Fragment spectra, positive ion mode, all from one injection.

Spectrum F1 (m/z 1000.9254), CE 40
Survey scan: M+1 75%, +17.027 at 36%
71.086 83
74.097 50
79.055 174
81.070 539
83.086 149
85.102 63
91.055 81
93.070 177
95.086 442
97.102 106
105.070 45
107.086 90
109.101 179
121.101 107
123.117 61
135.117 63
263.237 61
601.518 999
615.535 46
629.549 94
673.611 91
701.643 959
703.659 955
Level 3: TG 61:3 | C64H118O6 | [M+NH4]+. RT = 17.3 min.
Fragment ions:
  703.659 C46H87O4+
  701.643 C46H85O4+
  629.549 C41H73O4+
  615.535 C40H71O4+
  601.518 C39H69O4+
  263.237 C18H31O+
  135.117 C10H15+
  123.117 C9H15+
  121.101 C9H13+
  109.101 C8H13+
  107.086 C8H11+
  105.070 C8H9+
  97.102 C7H13+
  95.086 C7H11+
  93.070 C7H9+
  91.055 C7H7+
  85.102 C6H13+
  83.086 C6H11+
  81.070 C6H9+
  79.055 C6H7+
  74.097 C4H12N+
  71.086 C5H11+

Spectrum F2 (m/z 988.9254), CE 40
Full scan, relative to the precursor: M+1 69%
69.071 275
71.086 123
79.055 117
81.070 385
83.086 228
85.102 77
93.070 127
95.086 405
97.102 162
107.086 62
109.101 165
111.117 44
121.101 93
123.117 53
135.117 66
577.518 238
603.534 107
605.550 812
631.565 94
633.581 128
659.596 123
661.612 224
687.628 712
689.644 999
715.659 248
triacylglycerol; TG 60:2; C63H118O6; [M+NH4]+. Sum composition; the individual chains are not resolved. RT = 17.3 min.
Fragment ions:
  715.659 C47H87O4+
  689.644 C45H85O4+
  687.628 C45H83O4+
  661.612 C43H81O4+
  659.596 C43H79O4+
  633.581 C41H77O4+
  631.565 C41H75O4+
  605.550 C39H73O4+
  603.534 C39H71O4+
  577.518 C37H69O4+
  135.117 C10H15+
  123.117 C9H15+
  121.101 C9H13+
  111.117 C8H15+
  109.101 C8H13+
  107.086 C8H11+
  97.102 C7H13+
  95.086 C7H11+
  93.070 C7H9+
  85.102 C6H13+
  83.086 C6H11+
  81.070 C6H9+
  79.055 C6H7+
  71.086 C5H11+
  69.071 C5H9+

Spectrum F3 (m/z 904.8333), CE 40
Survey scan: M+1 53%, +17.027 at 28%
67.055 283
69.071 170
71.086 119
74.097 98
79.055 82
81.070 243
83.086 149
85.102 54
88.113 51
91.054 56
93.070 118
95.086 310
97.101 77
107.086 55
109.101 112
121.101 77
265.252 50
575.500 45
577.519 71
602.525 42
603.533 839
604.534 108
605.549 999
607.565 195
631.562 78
triacylglycerol; TG 54:2; C57H106O6; [M+NH4]+. RT = 17.3 min.
Fragment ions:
  607.565 C39H75O4+
  605.549 C39H73O4+
  604.534 C38H70NO4+
  603.533 C39H71O4+
  577.519 C37H69O4+
  265.252 C18H33O+
  121.101 C9H13+
  109.101 C8H13+
  107.086 C8H11+
  97.101 C7H13+
  95.086 C7H11+
  93.070 C7H9+
  91.054 C7H7+
  88.113 C5H14N+
  85.102 C6H13+
  83.086 C6H11+
  81.070 C6H9+
  79.055 C6H7+
  74.097 C4H12N+
  71.086 C5H11+
  69.071 C5H9+
  67.055 C5H7+

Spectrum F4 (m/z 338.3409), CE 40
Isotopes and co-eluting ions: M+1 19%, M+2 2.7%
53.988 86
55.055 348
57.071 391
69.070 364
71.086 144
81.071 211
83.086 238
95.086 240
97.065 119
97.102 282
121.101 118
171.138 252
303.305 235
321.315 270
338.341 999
Composition C22H44NO+; not identified further. RT = 17.4 min.
Fragment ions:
  338.341 precursor
  321.315 C22H41O+ loss of NH3
  303.305 C22H39+ loss of H2O + NH3
  121.101 C9H13+
  97.102 C7H13+
  97.065 C6H9O+
  95.086 C7H11+
  83.086 C6H11+
  81.071 C6H9+
  71.086 C5H11+
  69.070 C5H9+
  57.071 C4H9+
  55.055 C4H7+

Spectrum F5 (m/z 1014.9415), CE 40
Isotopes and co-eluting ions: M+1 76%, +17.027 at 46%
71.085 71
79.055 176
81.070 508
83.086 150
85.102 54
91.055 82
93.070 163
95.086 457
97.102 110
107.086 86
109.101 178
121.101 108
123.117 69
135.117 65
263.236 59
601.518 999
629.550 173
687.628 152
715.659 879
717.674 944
[M+NH4]+ of TG 62:3, C65H120O6 (rule-based lipid annotation). RT = 17.4 min.
Fragment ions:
  717.674 C47H89O4+
  715.659 C47H87O4+
  687.628 C45H83O4+
  629.550 C41H73O4+
  601.518 C39H69O4+
  263.236 C18H31O+
  135.117 C10H15+
  123.117 C9H15+
  121.101 C9H13+
  109.101 C8H13+
  107.086 C8H11+
  97.102 C7H13+
  95.086 C7H11+
  93.070 C7H9+
  91.055 C7H7+
  85.102 C6H13+
  83.086 C6H11+
  81.070 C6H9+
  79.055 C6H7+
  71.085 C5H11+

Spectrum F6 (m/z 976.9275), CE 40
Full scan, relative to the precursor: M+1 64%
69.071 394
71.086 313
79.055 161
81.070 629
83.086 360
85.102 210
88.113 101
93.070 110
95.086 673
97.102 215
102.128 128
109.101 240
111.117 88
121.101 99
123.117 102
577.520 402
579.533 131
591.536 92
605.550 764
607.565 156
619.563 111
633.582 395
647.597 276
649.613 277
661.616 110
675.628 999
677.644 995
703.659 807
Composition C62H122NO6+; not identified further. RT = 17.4 min.
Fragment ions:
  703.659 C46H87O4+
  677.644 C44H85O4+
  675.628 C44H83O4+
  661.616 C43H81O4+
  649.613 C42H81O4+
  647.597 C42H79O4+
  633.582 C41H77O4+
  607.565 C39H75O4+
  605.550 C39H73O4+
  591.536 C38H71O4+
  579.533 C37H71O4+
  577.520 C37H69O4+
  123.117 C9H15+
  121.101 C9H13+
  111.117 C8H15+
  109.101 C8H13+
  97.102 C7H13+
  95.086 C7H11+
  93.070 C7H9+
  85.102 C6H13+
  83.086 C6H11+
  81.070 C6H9+
  79.055 C6H7+
  71.086 C5H11+
  69.071 C5H9+

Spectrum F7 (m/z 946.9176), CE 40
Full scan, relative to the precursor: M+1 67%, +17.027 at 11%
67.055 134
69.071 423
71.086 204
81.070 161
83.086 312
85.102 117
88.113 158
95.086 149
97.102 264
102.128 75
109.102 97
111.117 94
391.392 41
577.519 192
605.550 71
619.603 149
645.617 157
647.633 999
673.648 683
Composition C61H120NO5+; not identified further. RT = 17.4 min.
Fragment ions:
  673.648 C45H85O3+
  647.633 C43H83O3+
  645.617 C43H81O3+
  619.603 C41H79O3+
  605.550 C39H73O4+
  577.519 C37H69O4+
  111.117 C8H15+
  109.102 C8H13+
  97.102 C7H13+
  95.086 C7H11+
  85.102 C6H13+
  83.086 C6H11+
  81.070 C6H9+
  71.086 C5H11+
  69.071 C5H9+
  67.055 C5H7+

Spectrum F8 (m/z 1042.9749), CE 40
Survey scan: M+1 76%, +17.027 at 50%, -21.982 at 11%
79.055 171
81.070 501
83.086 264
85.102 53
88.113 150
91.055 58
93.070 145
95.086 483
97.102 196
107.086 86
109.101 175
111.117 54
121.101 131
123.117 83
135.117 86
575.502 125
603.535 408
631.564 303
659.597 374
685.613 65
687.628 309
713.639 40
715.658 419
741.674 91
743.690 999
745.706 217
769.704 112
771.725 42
Composition C67H128NO6+; not identified further. Likely class: Glycerolipids. RT = 17.5 min.
Fragment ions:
  771.725 C51H95O4+
  745.706 C49H93O4+
  743.690 C49H91O4+
  741.674 C49H89O4+
  715.658 C47H87O4+
  687.628 C45H83O4+
  685.613 C45H81O4+
  659.597 C43H79O4+
  631.564 C41H75O4+
  603.535 C39H71O4+
  575.502 C37H67O4+
  135.117 C10H15+
  123.117 C9H15+
  121.101 C9H13+
  111.117 C8H15+
  109.101 C8H13+
  107.086 C8H11+
  97.102 C7H13+
  95.086 C7H11+
  93.070 C7H9+
  91.055 C7H7+
  85.102 C6H13+
  83.086 C6H11+
  81.070 C6H9+
  79.055 C6H7+

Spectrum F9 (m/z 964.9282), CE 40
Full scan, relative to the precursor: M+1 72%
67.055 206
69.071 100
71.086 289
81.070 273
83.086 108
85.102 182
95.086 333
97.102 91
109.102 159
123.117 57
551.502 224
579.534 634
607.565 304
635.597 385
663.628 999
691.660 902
Level 3: TG 58:0 | C61H118O6 | [M+NH4]+. Sum composition; the individual chains are not resolved. RT = 17.5 min.
Fragment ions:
  691.660 C45H87O4+
  663.628 C43H83O4+
  635.597 C41H79O4+
  607.565 C39H75O4+
  579.534 C37H71O4+
  551.502 C35H67O4+
  123.117 C9H15+
  109.102 C8H13+
  97.102 C7H13+
  95.086 C7H11+
  85.102 C6H13+
  83.086 C6H11+
  81.070 C6H9+
  71.086 C5H11+
  69.071 C5H9+
  67.055 C5H7+

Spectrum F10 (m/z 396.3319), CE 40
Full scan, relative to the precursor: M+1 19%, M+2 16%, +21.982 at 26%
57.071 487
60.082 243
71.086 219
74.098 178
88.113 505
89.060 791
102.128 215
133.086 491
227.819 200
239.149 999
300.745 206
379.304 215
Composition C20H46NO6+; not identified further. RT = 17.6 min.
Fragment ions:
  379.304 C20H43O6+ loss of NH3
  239.149 C10H23O6+ loss of C10H23N
  133.086 C6H13O3+
  89.060 C4H9O2+
  71.086 C5H11+
  57.071 C4H9+

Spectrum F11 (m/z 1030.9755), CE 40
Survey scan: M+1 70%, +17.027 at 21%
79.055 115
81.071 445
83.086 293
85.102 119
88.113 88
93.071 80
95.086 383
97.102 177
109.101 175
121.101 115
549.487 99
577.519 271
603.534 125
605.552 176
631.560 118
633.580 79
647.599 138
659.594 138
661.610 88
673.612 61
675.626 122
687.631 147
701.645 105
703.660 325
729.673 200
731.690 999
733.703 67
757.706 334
Likely formula C66H124O6 ([M+NH4]+, ion C66H128NO6+). RT = 17.6 min.
Fragment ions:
  757.706 C50H93O4+
  731.690 C48H91O4+
  703.660 C46H87O4+
  701.645 C46H85O4+
  687.631 C45H83O4+
  673.612 C44H81O4+
  647.599 C42H79O4+
  633.580 C41H77O4+
  605.552 C39H73O4+
  603.534 C39H71O4+
  577.519 C37H69O4+
  121.101 C9H13+
  109.101 C8H13+
  97.102 C7H13+
  95.086 C7H11+
  93.071 C7H9+
  85.102 C6H13+
  83.086 C6H11+
  81.071 C6H9+
  79.055 C6H7+

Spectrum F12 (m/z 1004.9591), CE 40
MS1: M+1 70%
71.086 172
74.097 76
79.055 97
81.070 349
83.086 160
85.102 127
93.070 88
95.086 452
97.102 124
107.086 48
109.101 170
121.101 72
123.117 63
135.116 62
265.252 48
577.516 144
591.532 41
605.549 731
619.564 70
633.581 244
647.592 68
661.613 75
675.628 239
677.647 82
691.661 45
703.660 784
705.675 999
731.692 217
Lipid: TG 61:1 (C64H122O6, [M+NH4]+). Only the total of carbons and double bonds is known. RT = 17.6 min.
Fragment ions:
  731.692 C48H91O4+
  705.675 C46H89O4+
  703.660 C46H87O4+
  691.661 C45H87O4+
  677.647 C44H85O4+
  675.628 C44H83O4+
  661.613 C43H81O4+
  633.581 C41H77O4+
  619.564 C40H75O4+
  605.549 C39H73O4+
  135.116 C10H15+
  123.117 C9H15+
  121.101 C9H13+
  109.101 C8H13+
  107.086 C8H11+
  97.102 C7H13+
  95.086 C7H11+
  93.070 C7H9+
  85.102 C6H13+
  83.086 C6H11+
  81.070 C6H9+
  79.055 C6H7+
  74.097 C4H12N+
  71.086 C5H11+

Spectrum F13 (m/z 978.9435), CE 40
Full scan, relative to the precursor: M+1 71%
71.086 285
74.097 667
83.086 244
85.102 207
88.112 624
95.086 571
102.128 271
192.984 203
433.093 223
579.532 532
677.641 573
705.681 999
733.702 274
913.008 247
Composition C62H124NO6+; not identified further. RT = 17.7 min.
Fragment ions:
  705.681 C46H89O4+
  95.086 C7H11+
  85.102 C6H13+
  83.086 C6H11+
  71.086 C5H11+

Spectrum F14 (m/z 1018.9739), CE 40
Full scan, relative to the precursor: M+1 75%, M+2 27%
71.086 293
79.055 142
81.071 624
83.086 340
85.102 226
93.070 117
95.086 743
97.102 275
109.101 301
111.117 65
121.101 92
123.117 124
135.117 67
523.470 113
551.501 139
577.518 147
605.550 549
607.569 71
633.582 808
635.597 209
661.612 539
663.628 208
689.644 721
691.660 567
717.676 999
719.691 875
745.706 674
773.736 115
Level 3: TG 62:1 | C65H124O6 | [M+NH4]+. RT = 17.7 min.
Fragment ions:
  773.736 C51H97O4+
  745.706 C49H93O4+
  719.691 C47H91O4+
  717.676 C47H89O4+
  691.660 C45H87O4+
  689.644 C45H85O4+
  663.628 C43H83O4+
  661.612 C43H81O4+
  635.597 C41H79O4+
  633.582 C41H77O4+
  607.569 C39H75O4+
  605.550 C39H73O4+
  577.518 C37H69O4+
  135.117 C10H15+
  123.117 C9H15+
  121.101 C9H13+
  111.117 C8H15+
  109.101 C8H13+
  97.102 C7H13+
  95.086 C7H11+
  93.070 C7H9+
  85.102 C6H13+
  83.086 C6H11+
  81.071 C6H9+
  79.055 C6H7+
  71.086 C5H11+

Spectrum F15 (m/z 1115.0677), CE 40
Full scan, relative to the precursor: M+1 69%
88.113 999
Unknown. RT = 17.7 min

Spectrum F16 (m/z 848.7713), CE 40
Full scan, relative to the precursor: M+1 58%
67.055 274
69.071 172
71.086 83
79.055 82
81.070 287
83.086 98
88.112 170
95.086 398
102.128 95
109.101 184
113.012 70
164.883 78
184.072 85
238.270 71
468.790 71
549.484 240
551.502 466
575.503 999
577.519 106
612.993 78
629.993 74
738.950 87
Composition C53H102NO6+; not identified further. RT = 17.7 min.
Fragment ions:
  577.519 C37H69O4+
  575.503 C37H67O4+
  551.502 C35H67O4+
  109.101 C8H13+
  95.086 C7H11+
  83.086 C6H11+
  81.070 C6H9+
  79.055 C6H7+
  71.086 C5H11+
  69.071 C5H9+
  67.055 C5H7+

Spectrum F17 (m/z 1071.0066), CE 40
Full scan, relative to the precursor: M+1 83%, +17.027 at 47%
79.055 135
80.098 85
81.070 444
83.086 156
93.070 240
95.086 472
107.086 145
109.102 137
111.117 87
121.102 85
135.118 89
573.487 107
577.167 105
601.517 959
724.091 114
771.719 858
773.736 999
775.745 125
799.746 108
Likely formula C69H128O6 ([M+NH4]+, ion C69H132NO6+). RT = 17.8 min.
Fragment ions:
  799.746 C52H97NO4+•
  773.736 C51H97O4+
  601.517 C39H69O4+
  135.118 C10H15+
  121.102 C9H13+
  111.117 C8H15+
  109.102 C8H13+
  107.086 C8H11+
  95.086 C7H11+
  93.070 C7H9+
  83.086 C6H11+
  81.070 C6H9+
  79.055 C6H7+

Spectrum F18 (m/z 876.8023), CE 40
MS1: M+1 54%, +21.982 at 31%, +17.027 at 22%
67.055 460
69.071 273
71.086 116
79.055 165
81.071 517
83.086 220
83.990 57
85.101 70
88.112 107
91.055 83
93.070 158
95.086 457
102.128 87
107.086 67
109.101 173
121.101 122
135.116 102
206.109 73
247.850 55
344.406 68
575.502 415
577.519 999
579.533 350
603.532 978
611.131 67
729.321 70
Composition C55H106NO6+; not identified further. RT = 17.9 min.
Fragment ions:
  579.533 C37H71O4+
  577.519 C37H69O4+
  575.502 C37H67O4+
  135.116 C10H15+
  121.101 C9H13+
  109.101 C8H13+
  107.086 C8H11+
  95.086 C7H11+
  93.070 C7H9+
  91.055 C7H7+
  85.101 C6H13+
  83.086 C6H11+
  81.071 C6H9+
  79.055 C6H7+
  71.086 C5H11+
  69.071 C5H9+
  67.055 C5H7+

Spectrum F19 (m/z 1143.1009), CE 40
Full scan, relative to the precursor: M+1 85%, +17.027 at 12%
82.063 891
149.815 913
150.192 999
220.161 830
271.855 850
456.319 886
Unassigned. RT = 18.0 min

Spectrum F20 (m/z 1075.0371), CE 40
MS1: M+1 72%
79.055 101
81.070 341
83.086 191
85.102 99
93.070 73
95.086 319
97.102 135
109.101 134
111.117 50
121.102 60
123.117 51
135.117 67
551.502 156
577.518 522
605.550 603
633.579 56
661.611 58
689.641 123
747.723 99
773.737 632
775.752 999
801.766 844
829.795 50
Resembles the [M+NH4]+ spectrum of TG 60:1 (m/z 990.9423); the precursor differs by +C6H12. 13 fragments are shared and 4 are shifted. Formula C69H132O6, [M+NH4]+. Treat the relationship as a lead only. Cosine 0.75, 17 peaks. RT = 18.1 min.
Fragment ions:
  775.752 C51H99O4+
  661.611 C43H81O4+
  605.550 C39H73O4+
  121.102 C9H13+
  111.117 C8H15+
  109.101 C8H13+
  97.102 C7H13+
  95.086 C7H11+
  81.070 C6H9+

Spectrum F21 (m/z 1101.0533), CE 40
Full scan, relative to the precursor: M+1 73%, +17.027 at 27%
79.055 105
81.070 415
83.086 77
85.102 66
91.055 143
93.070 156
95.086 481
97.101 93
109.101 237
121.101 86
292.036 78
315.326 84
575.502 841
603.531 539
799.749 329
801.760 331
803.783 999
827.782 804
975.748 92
Composition C71H138NO6+; not identified further. RT = 18.1 min.
Fragment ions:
  803.783 C53H103O4+
  801.760 C52H99NO4+•
  315.326 C20H43O2+
  121.101 C9H13+
  109.101 C8H13+
  97.101 C7H13+
  95.086 C7H11+
  93.070 C7H9+
  91.055 C7H7+
  85.102 C6H13+
  83.086 C6H11+
  81.070 C6H9+
  79.055 C6H7+

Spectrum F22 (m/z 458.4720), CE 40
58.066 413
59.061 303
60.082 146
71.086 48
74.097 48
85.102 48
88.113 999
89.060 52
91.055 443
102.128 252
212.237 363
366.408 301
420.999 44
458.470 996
Likely formula C32H60N ([M]+, ion C32H60N+). RT = 18.3 min.
Fragment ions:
  458.470 precursor
  212.237 C14H30N+
  102.128 C6H16N+
  91.055 C7H7+
  88.113 C5H14N+
  85.102 C6H13+
  74.097 C4H12N+
  71.086 C5H11+
  60.082 C3H10N+
  58.066 C3H8N+
Structure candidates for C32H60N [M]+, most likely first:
  benzyl-didodecyl-methylazanium, CCCCCCCCCCCC[N+](C)(CCCCCCCCCCCC)Cc1ccccc1, p=30%
  benzyl-dimethyl-tricosylazanium, CCCCCCCCCCCCCCCCCCCCCCC[N+](C)(C)Cc1ccccc1, p=15%
  other, p=55%

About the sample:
Organism: Mus musculus
MS platform: Thermo Q Exactive Plus Orbitrap
Study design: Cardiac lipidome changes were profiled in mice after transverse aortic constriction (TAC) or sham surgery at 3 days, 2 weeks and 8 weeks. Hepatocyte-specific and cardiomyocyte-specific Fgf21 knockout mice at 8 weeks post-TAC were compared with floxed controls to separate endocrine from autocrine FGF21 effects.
This injection: material: heart; time: 2 weeks post-surgery; treatment: sham surgery (control); genotype: Fgf21 floxed control (wild type); method: positive ion mode, reversed phase C18
Title: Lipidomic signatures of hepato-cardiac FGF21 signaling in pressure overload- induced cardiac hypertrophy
